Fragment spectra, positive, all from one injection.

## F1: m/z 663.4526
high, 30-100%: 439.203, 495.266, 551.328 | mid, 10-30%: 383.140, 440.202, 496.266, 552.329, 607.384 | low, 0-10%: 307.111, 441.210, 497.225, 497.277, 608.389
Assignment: Putatively Tris(2,4-di-tert-butylphenyl)phosphate (C42H63O4P, [M+H]+): CC(C)(C)c1ccc(OP(=O)(Oc2ccc(C(C)(C)C)cc2C(C)(C)C)Oc2ccc(C(C)(C)C)cc2C(C)(C)C)c(C(C)(C)C)c1. Compound class: Organic phosphoric acids and derivatives. Observed at 592 s.
Assigned peaks: 551.328: C34H48O4P+; 497.277: C30H42O4P+; 495.266: C30H40O4P+; 439.203: C26H32O4P+; 383.140: C22H24O4P+

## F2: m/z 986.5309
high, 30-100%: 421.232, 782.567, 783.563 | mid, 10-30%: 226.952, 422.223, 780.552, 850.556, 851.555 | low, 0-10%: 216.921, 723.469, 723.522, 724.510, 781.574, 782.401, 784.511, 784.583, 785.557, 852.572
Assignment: No annotation. Observed at 599 s.

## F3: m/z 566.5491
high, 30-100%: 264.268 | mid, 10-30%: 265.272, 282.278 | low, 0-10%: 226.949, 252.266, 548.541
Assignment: Head-group and chain ions give ceramide: Cer 18:1;O2/18:0, C36H71NO3, [M+H]+. Double-bond positions are not determined. Observed at 596 s.
Assigned peaks: 548.541: C36H70NO2+ loss of H2O; 282.278: C18H36NO+; 264.268: C18H34N+; 252.266: C17H34N+

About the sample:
Source given for the study: animalia
Mass spectrometer: maXis
Preparation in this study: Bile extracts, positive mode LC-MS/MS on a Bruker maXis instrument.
Material: bile
Method: positive mode LC-MS/MS, maXis
Dataset: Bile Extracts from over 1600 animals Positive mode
